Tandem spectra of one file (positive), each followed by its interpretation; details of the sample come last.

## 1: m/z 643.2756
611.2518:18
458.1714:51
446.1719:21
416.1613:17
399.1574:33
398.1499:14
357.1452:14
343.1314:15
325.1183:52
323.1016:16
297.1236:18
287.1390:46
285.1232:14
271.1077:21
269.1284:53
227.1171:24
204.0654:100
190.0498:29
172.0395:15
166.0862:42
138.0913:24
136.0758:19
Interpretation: [M+H]+ of C35H38N4O8. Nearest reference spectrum Ep-PxB-6, C=CC1=C(C)C(=Cc2[nH]c(C3c4[nH]c(Cc5[nH]c(C=O)c(C)c5CCO)c(C)c4C(=O)C3C(=O)OC)c(CCC(=O)O)c2C)NC1=O; the fit is partial, so an isomer is as likely. RT = 286 s.
Peak assignments: 611.2518: C34H35N4O7+ | 458.1714: C26H24N3O5+ | 446.1719: C25H24N3O5+ | 416.1613: C24H22N3O4+ | 399.1574: C24H21N3O3+• | 398.1499: C24H20N3O3+ | 357.1452: C19H21N2O5+ | 325.1183: C18H17N2O4+ | 297.1236: C17H17N2O3+ | 287.1390: C16H19N2O3+ | 285.1232: C16H17N2O3+ | 271.1077: C15H15N2O3+ | 269.1284: C16H17N2O2+ | 227.1171: C14H15N2O+ | 204.0654: C11H10NO3+ | 190.0498: C10H8NO3+ | 172.0395: C10H6NO2+ | 166.0862: C9H12NO2+ | 138.0913: C8H12NO+ | 136.0758: C8H10NO+

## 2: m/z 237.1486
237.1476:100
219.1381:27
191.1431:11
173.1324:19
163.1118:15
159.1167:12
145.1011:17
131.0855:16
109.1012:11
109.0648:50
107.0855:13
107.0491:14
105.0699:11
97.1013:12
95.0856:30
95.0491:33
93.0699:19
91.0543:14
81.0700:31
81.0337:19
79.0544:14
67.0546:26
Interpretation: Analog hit: FA 18:3;O2 | [M+H-H2O]+ | delta -56.0626 | -C4H8. That gives C14H21O3+. The scaffold is a hypothesis. RT = 289 s.
Peak assignments: 237.1476: C14H21O3+ precursor | 219.1381: C14H19O2+ | 163.1118: C11H15O+ | 159.1167: C12H15+ | 109.1012: C8H13+ | 109.0648: C7H9O+ | 107.0855: C8H11+ | 107.0491: C7H7O+ | 105.0699: C8H9+ | 97.1013: C7H13+ | 95.0856: C7H11+ | 95.0491: C6H7O+ | 93.0699: C7H9+ | 91.0543: C7H7+ | 81.0700: C6H9+ | 81.0337: C5H5O+ | 79.0544: C6H7+ | 67.0546: C5H7+

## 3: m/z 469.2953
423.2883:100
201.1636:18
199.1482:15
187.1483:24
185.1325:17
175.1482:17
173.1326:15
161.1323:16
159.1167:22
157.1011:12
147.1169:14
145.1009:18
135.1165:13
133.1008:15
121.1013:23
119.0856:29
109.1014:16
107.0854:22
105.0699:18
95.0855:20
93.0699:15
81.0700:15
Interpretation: Ion formula C29H41O5+; adduct and structure open. RT = 289 s.
Peak assignments: 423.2883: C28H39O3+ | 201.1636: C15H21+ | 199.1482: C15H19+ | 187.1483: C14H19+ | 185.1325: C14H17+ | 175.1482: C13H19+ | 173.1326: C13H17+ | 161.1323: C12H17+ | 159.1167: C12H15+ | 157.1011: C12H13+ | 119.0856: C9H11+ | 109.1014: C8H13+ | 107.0854: C8H11+ | 105.0699: C8H9+ | 95.0855: C7H11+ | 93.0699: C7H9+ | 81.0700: C6H9+

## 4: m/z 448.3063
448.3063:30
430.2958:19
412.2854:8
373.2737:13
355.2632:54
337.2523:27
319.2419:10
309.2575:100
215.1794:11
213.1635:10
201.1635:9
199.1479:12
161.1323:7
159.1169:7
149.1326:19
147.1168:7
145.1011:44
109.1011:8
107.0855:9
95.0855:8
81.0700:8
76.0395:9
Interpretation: Ion formula C26H42NO5+; adduct and structure open. RT = 289 s.
Peak assignments: 448.3063: C26H42NO5+ precursor | 430.2958: C26H40NO4+ | 412.2854: C26H38NO3+ | 373.2737: C24H37O3+ | 355.2632: C24H35O2+ | 337.2523: C24H33O+ | 319.2419: C24H31+ | 309.2575: C23H33+ | 215.1794: C16H23+ | 213.1635: C16H21+ | 201.1635: C15H21+ | 199.1479: C15H19+ | 161.1323: C12H17+ | 159.1169: C12H15+ | 149.1326: C11H17+ | 109.1011: C8H13+ | 107.0855: C8H11+ | 95.0855: C7H11+ | 81.0700: C6H9+ | 76.0395: C2H6NO2+

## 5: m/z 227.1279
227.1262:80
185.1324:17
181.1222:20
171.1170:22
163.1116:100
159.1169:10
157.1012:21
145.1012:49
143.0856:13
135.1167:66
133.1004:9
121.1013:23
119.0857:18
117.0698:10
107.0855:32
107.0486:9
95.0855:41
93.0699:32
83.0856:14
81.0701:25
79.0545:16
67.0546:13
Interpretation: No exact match. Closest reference: Dodecanedioic acid, O=C(O)CCCCCCCCCCC(=O)O ([M+H]+ 231.1591), shifted by -4.0313 (-H4). Likely C12H18O4, observed as [M+H]+. Treat the relationship as a lead only. RT = 292 s.
Peak assignments: 227.1262: C12H19O4+ precursor | 181.1222: C11H17O2+ | 163.1116: C11H15O+ | 119.0857: C9H11+ | 117.0698: C9H9+ | 107.0855: C8H11+ | 107.0486: C7H7O+ | 95.0855: C7H11+ | 93.0699: C7H9+ | 83.0856: C6H11+ | 81.0701: C6H9+ | 79.0545: C6H7+ | 67.0546: C5H7+

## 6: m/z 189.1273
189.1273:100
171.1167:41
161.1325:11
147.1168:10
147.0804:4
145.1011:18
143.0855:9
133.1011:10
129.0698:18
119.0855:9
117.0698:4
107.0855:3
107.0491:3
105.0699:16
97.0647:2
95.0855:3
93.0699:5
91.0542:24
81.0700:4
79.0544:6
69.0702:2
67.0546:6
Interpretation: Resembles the [M+H-2H2O]+ spectrum of Dihydrojasmonic Acid (CCCCCC1C(=O)CCC1CC(=O)O, m/z 177.1274); the precursor differs by +C. That gives C13H17O+. The link is tentative. RT = 294 s.
Peak assignments: 189.1273: C13H17O+ precursor | 171.1167: C13H15+ | 161.1325: C12H17+ | 147.0804: C10H11O+ | 143.0855: C11H11+ | 129.0698: C10H9+ | 119.0855: C9H11+ | 117.0698: C9H9+ | 107.0855: C8H11+ | 107.0491: C7H7O+ | 105.0699: C8H9+ | 97.0647: C6H9O+ | 95.0855: C7H11+ | 93.0699: C7H9+ | 91.0542: C7H7+ | 81.0700: C6H9+ | 79.0544: C6H7+ | 69.0702: C5H9+ | 67.0546: C5H7+

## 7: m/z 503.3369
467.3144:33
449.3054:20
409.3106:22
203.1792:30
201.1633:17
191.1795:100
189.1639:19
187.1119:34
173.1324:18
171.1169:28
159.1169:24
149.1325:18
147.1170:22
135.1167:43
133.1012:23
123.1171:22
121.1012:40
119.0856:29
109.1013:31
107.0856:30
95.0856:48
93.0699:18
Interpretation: Level 3: related to the [M+H]+ ion of Platanic acid, CC(=O)C1CCC2(C(=O)O)CCC3(C)C(CCC4C5(C)CCC(O)C(C)(C)C5CCC43C)C12, with +CO2 (+43.9898 Da). Formula C30H46O6, [M+H]+. The scaffold is a hypothesis. RT = 299 s.
Peak assignments: 467.3144: C30H43O4+ | 203.1792: C15H23+ | 201.1633: C15H21+ | 191.1795: C14H23+ | 189.1639: C14H21+ | 173.1324: C13H17+ | 171.1169: C13H15+ | 159.1169: C12H15+ | 149.1325: C11H17+ | 123.1171: C9H15+ | 119.0856: C9H11+ | 109.1013: C8H13+ | 107.0856: C8H11+ | 95.0856: C7H11+ | 93.0699: C7H9+

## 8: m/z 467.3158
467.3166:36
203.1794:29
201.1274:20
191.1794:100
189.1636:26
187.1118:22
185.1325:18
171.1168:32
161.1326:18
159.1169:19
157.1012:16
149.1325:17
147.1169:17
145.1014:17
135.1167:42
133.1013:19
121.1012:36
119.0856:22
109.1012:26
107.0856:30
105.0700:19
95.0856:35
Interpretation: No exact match. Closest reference: Machaerogenin, CC1(CO)CC2C3=CCC4C5(C)CCC(O)C(C)(C)C5CCC4(C)C3(C)CCC23CC1OC3=O ([M+H]+ 471.3469), shifted by -4.0313 (-H4). That gives C30H42O4 ([M+H]+). Treat the relationship as a lead only. Possibly an in-source product of scan 7. RT = 299 s.
Peak assignments: 467.3166: C30H43O4+ precursor | 203.1794: C15H23+ | 201.1274: C14H17O+ | 191.1794: C14H23+ | 189.1636: C14H21+ | 185.1325: C14H17+ | 171.1168: C13H15+ | 161.1326: C12H17+ | 159.1169: C12H15+ | 157.1012: C12H13+ | 149.1325: C11H17+ | 119.0856: C9H11+ | 109.1012: C8H13+ | 107.0856: C8H11+ | 105.0700: C8H9+ | 95.0856: C7H11+

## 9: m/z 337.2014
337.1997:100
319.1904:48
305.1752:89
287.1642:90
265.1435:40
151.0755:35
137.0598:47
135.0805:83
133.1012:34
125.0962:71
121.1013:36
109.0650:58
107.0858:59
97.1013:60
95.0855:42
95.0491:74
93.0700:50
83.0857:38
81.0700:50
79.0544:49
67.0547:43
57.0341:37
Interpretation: Ion formula C19H29O5+; adduct and structure open. RT = 305 s.
Peak assignments: 337.1997: C19H29O5+ precursor | 319.1904: C19H27O4+ | 305.1752: C18H25O4+ | 287.1642: C18H23O3+ | 265.1435: C15H21O4+ | 151.0755: C9H11O2+ | 137.0598: C8H9O2+ | 135.0805: C9H11O+ | 125.0962: C8H13O+ | 109.0650: C7H9O+ | 107.0858: C8H11+ | 97.1013: C7H13+ | 95.0855: C7H11+ | 95.0491: C6H7O+ | 93.0700: C7H9+ | 83.0857: C6H11+ | 81.0700: C6H9+ | 79.0544: C6H7+ | 67.0547: C5H7+ | 57.0341: C3H5O+

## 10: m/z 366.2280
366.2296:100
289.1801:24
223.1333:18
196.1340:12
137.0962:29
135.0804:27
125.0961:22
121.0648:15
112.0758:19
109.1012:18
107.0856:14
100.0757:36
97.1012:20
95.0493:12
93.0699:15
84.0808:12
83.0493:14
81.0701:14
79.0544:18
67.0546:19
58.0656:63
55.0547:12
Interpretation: Ion formula C20H32NO5+; adduct and structure open. RT = 309 s.
Peak assignments: 366.2296: C20H32NO5+ precursor | 289.1801: C18H25O3+ | 223.1333: C13H19O3+ | 196.1340: C11H18NO2+ | 137.0962: C9H13O+ | 135.0804: C9H11O+ | 125.0961: C8H13O+ | 121.0648: C8H9O+ | 112.0758: C6H10NO+ | 109.1012: C8H13+ | 107.0856: C8H11+ | 100.0757: C5H10NO+ | 97.1012: C7H13+ | 95.0493: C6H7O+ | 93.0699: C7H9+ | 84.0808: C5H10N+ | 83.0493: C5H7O+ | 81.0701: C6H9+ | 79.0544: C6H7+ | 67.0546: C5H7+ | 58.0656: C3H8N+ | 55.0547: C4H7+

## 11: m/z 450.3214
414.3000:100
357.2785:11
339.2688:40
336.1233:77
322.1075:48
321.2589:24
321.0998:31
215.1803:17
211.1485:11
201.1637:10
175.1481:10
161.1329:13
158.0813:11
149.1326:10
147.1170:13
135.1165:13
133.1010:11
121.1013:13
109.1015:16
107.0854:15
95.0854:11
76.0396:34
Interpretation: glycodeoxycholic acid, CC(CCC(=O)NCC(=O)O)C1CCC2C3CCC4CC(O)CCC4(C)C3CC(O)C12C or a close isomer (C26H43NO5, [M+H]+). RT = 310 s.
Peak assignments: 414.3000: C26H40NO3+ | 357.2785: C24H37O2+ | 339.2688: C24H35O+ | 215.1803: C16H23+ | 211.1485: C16H19+ | 201.1637: C15H21+ | 175.1481: C13H19+ | 161.1329: C12H17+ | 158.0813: C7H12NO3+ | 149.1326: C11H17+ | 109.1015: C8H13+ | 107.0854: C8H11+ | 95.0854: C7H11+ | 76.0396: C2H6NO2+
Ranked candidates for C26H43NO5 [M+H]+: glycodeoxycholic acid, CC(CCC(=O)NCC(=O)O)C1CCC2C3CCC4CC(O)CCC4(C)C3CC(O)C12C (48%) | Glycoursodeoxycholic acid, CC(CCC(=O)NCC(=O)O)C1CCC2C3C(O)CC4CC(O)CCC4(C)C3CCC12C (4%) | none of these (48%)

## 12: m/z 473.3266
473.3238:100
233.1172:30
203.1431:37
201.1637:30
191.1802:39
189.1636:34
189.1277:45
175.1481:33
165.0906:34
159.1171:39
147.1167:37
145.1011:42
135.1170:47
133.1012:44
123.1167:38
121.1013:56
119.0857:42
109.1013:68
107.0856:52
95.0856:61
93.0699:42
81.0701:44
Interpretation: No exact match. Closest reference: Platanic acid, CC(=O)C1CCC2(C(=O)O)CCC3(C)C(CCC4C5(C)CCC(O)C(C)(C)C5CCC43C)C12 ([M+H]+ 459.3469), shifted by +13.9793 (+O -H2). So [M+H]+ of C29H44O5. Likely change: CH2 oxidized to a carbonyl. The scaffold is a hypothesis. RT = 314 s.
Peak assignments: 473.3238: C29H45O5+ precursor | 233.1172: C14H17O3+ | 203.1431: C14H19O+ | 201.1637: C15H21+ | 191.1802: C14H23+ | 189.1636: C14H21+ | 189.1277: C13H17O+ | 175.1481: C13H19+ | 159.1171: C12H15+ | 123.1167: C9H15+ | 119.0857: C9H11+ | 109.1013: C8H13+ | 107.0856: C8H11+ | 95.0856: C7H11+ | 93.0699: C7H9+ | 81.0701: C6H9+

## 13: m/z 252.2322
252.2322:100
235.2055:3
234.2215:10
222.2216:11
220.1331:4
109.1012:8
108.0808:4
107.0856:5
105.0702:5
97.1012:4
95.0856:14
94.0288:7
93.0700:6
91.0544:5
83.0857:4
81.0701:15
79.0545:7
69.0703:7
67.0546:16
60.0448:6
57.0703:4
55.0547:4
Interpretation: Ion formula C16H30NO+; adduct and structure open. RT = 315 s.
Peak assignments: 252.2322: C16H30NO+ precursor | 235.2055: C16H27O+ | 234.2215: C16H28N+ | 222.2216: C15H28N+ | 109.1012: C8H13+ | 108.0808: C7H10N+ | 107.0856: C8H11+ | 105.0702: C8H9+ | 97.1012: C7H13+ | 95.0856: C7H11+ | 93.0700: C7H9+ | 91.0544: C7H7+ | 83.0857: C6H11+ | 81.0701: C6H9+ | 79.0545: C6H7+ | 69.0703: C5H9+ | 67.0546: C5H7+ | 60.0448: C2H6NO+ | 57.0703: C4H9+ | 55.0547: C4H7+

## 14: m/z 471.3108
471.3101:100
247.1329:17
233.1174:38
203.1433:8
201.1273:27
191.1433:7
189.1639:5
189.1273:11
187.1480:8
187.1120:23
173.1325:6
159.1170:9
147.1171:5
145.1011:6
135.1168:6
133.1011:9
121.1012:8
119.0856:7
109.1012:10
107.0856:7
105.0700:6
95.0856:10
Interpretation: Ion formula probably C29H43O5+. RT = 316 s.
Peak assignments: 471.3101: C29H43O5+ precursor | 247.1329: C15H19O3+ | 233.1174: C14H17O3+ | 203.1433: C14H19O+ | 201.1273: C14H17O+ | 191.1433: C13H19O+ | 189.1639: C14H21+ | 189.1273: C13H17O+ | 187.1480: C14H19+ | 187.1120: C13H15O+ | 173.1325: C13H17+ | 159.1170: C12H15+ | 119.0856: C9H11+ | 109.1012: C8H13+ | 107.0856: C8H11+ | 105.0700: C8H9+ | 95.0856: C7H11+

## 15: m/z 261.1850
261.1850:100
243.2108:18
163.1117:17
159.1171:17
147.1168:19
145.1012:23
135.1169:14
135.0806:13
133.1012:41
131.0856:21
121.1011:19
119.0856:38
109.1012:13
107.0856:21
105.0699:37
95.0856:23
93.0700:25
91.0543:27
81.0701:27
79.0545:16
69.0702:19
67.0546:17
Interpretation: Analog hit: FA 18:4;O | [M+H-H2O]+ | delta -14.0157 | -CH2. That gives C17H25O2+. The scaffold is a hypothesis. RT = 318 s.
Peak assignments: 261.1850: C17H25O2+ precursor | 163.1117: C11H15O+ | 159.1171: C12H15+ | 135.0806: C9H11O+ | 119.0856: C9H11+ | 109.1012: C8H13+ | 107.0856: C8H11+ | 105.0699: C8H9+ | 95.0856: C7H11+ | 93.0700: C7H9+ | 91.0543: C7H7+ | 81.0701: C6H9+ | 79.0545: C6H7+ | 69.0702: C5H9+ | 67.0546: C5H7+

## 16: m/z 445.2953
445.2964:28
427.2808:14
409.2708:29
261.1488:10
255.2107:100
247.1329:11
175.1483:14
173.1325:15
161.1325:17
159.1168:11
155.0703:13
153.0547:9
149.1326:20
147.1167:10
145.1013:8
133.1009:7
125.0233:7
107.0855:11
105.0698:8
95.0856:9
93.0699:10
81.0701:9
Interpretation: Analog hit: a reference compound | CC(C(=O)Oc1coc(CO)cc1=O)C1CCC2C3C(O)CC4CC(O)CCC4(C)C3CCC12C | [M+H]+ | delta -43.9898 | -CO2. That gives C27H40O5 ([M+H]+). Treat the relationship as a lead only. RT = 319 s.
Peak assignments: 445.2964: C27H41O5+ precursor | 261.1488: C16H21O3+ | 255.2107: C19H27+ | 247.1329: C15H19O3+ | 175.1483: C13H19+ | 173.1325: C13H17+ | 161.1325: C12H17+ | 159.1168: C12H15+ | 149.1326: C11H17+ | 125.0233: C6H5O3+ | 107.0855: C8H11+ | 105.0698: C8H9+ | 95.0856: C7H11+ | 93.0699: C7H9+ | 81.0701: C6H9+

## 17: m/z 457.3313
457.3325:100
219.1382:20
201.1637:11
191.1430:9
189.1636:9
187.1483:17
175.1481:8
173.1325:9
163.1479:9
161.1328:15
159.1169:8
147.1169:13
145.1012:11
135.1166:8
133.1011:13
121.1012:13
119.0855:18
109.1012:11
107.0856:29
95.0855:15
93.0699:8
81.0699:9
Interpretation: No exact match. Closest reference: Asiatic Acid, CC1CCC2(C(=O)O)CCC3(C)C(=CCC4C5(C)CC(O)C(O)C(C)(CO)C5CCC43C)C2C1C ([M+H-H2O]+ 471.3469), shifted by -14.0157 (-CH2). Ion formula C29H45O4+. The scaffold is a hypothesis. RT = 319 s.
Peak assignments: 457.3325: C29H45O4+ precursor | 201.1637: C15H21+ | 191.1430: C13H19O+ | 189.1636: C14H21+ | 187.1483: C14H19+ | 175.1481: C13H19+ | 173.1325: C13H17+ | 163.1479: C12H19+ | 161.1328: C12H17+ | 159.1169: C12H15+ | 119.0855: C9H11+ | 109.1012: C8H13+ | 107.0856: C8H11+ | 95.0855: C7H11+ | 93.0699: C7H9+ | 81.0699: C6H9+

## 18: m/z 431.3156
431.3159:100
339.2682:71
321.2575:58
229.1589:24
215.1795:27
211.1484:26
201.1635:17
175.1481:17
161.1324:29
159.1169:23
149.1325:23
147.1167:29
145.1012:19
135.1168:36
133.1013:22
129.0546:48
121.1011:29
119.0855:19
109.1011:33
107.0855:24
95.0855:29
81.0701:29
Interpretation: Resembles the [M+H-H2O]+ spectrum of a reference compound (CCOC(=O)CCC(C)C1CCC2C3CCC4CC(O)CCC4(C)C3CC(O)C12C, m/z 403.3207); the precursor differs by +CO. Ion formula C27H43O4+. Treat the relationship as a lead only. RT = 326 s.
Peak assignments: 431.3159: C27H43O4+ precursor | 339.2682: C24H35O+ | 321.2575: C24H33+ | 229.1589: C16H21O+ | 215.1795: C16H23+ | 211.1484: C16H19+ | 201.1635: C15H21+ | 175.1481: C13H19+ | 161.1324: C12H17+ | 159.1169: C12H15+ | 149.1325: C11H17+ | 129.0546: C6H9O3+ | 119.0855: C9H11+ | 109.1011: C8H13+ | 107.0855: C8H11+ | 95.0855: C7H11+ | 81.0701: C6H9+

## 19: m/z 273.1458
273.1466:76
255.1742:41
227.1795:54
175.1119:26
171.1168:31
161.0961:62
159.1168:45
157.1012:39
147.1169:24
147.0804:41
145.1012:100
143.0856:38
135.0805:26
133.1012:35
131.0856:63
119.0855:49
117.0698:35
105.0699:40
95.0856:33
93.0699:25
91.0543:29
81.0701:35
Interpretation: Ion C15H22NaO3+, likely [M+Na]+ of C15H22O3; structure open. RT = 327 s.
Peak assignments: 273.1466: C15H22NaO3+ precursor | 175.1119: C12H15O+ | 171.1168: C13H15+ | 161.0961: C11H13O+ | 159.1168: C12H15+ | 157.1012: C12H13+ | 147.0804: C10H11O+ | 143.0856: C11H11+ | 135.0805: C9H11O+ | 119.0855: C9H11+ | 117.0698: C9H9+ | 105.0699: C8H9+ | 95.0856: C7H11+ | 93.0699: C7H9+ | 91.0543: C7H7+ | 81.0701: C6H9+

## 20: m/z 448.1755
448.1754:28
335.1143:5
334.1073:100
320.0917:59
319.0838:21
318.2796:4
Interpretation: Best formula C26H25NO6 as [M+H]+; not identified further. RT = 342 s.
Peak assignments: 448.1754: C26H26NO6+ precursor | 334.1073: C20H16NO4+ | 320.0917: C19H14NO4+ | 319.0838: C19H13NO4+•

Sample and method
Source given for the study: environmental samples
MS platform: Q Exactive
Run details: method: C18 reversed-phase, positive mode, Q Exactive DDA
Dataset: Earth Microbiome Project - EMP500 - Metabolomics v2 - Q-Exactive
